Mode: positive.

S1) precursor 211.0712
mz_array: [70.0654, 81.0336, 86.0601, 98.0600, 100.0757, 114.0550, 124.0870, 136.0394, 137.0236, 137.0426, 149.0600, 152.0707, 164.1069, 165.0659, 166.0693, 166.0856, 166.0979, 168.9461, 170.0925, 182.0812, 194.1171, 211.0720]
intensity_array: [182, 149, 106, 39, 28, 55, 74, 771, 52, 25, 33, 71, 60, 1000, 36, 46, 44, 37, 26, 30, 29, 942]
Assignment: Likely formula C9H10N2O4 ([M+H]+, ion C9H11N2O4+). Class: Carboxylic acids and derivatives. Observed at 0.5 min.
Fragment ions: 211.0720 = C9H11N2O4+ precursor; 165.0659 = C8H9N2O2+ (CH2O2 lost); 152.0707 = C8H10NO2+ (CHNO2 lost); 137.0236 = C7H5O3+ (C2H6N2O lost); 136.0394 = C7H6NO2+ (C2H5NO2 lost); 114.0550 = C5H8NO2+ (C4H3NO2 lost); 86.0601 = C4H8NO+; 81.0336 = C5H5O+; 70.0654 = C4H8N+

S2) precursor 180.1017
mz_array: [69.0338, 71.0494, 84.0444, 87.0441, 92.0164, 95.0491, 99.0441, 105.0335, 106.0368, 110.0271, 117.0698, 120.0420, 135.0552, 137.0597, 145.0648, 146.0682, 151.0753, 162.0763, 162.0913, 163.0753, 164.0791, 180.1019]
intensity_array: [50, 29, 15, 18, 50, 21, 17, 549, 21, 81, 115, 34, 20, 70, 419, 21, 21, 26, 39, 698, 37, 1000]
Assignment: Tentative: Salsolinol (C10H13NO2, [M+H]+), CC1NCCc2cc(O)c(O)cc21, or a close isomer. (Organoheterocyclic compounds > Tetrahydroisoquinolines). Observed at 0.4 min.
Fragment ions: 180.1019 = C10H14NO2+ precursor; 163.0753 = C10H11O2+ (NH3 lost); 151.0753 = C9H11O2+ (CH3N lost); 145.0648 = C10H9O+ (H2O + NH3 lost); 137.0597 = C8H9O2+ (C2H5N lost); 117.0698 = C9H9+ (CH5NO2 lost)

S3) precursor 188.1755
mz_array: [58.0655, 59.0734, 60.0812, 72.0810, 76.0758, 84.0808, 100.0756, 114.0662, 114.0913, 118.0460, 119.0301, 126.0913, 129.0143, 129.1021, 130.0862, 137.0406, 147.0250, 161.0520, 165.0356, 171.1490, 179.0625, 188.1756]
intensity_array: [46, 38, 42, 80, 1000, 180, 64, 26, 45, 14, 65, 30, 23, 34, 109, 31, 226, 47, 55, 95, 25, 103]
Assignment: Ion formula C9H22N3O+; adduct and structure open. Observed at 0.3 min.
Structure candidates for C9H21N3O [M+H]+, most likely first: N1-Acetylspermidine, CC(=O)NCCCNCCCCN, p=0.27; N8-Acetylspermidine, CC(=O)NCCCCNCCCN, p=0.04; none of these, p=0.69
Fragment ions: 188.1756 = C9H22N3O+ precursor; 171.1490 = C9H19N2O+ (NH3 lost); 114.0913 = C6H12NO+ (C3H10N2 lost); 100.0756 = C5H10NO+ (C4H12N2 lost); 84.0808 = C5H10N+; 76.0758 = C3H10NO+; 72.0810 = C4H10N+; 60.0812 = C3H10N+; 58.0655 = C3H8N+

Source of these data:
Organism or sample type: Homo sapiens
Instrument: Q Exactive
Preparation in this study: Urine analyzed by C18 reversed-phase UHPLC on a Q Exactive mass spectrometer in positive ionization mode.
Method: C18 RP-UHPLC positive mode, Q Exactive
Material: urine
Clinical group: healthy
Data set: SEED Grants - - Urine
Accession: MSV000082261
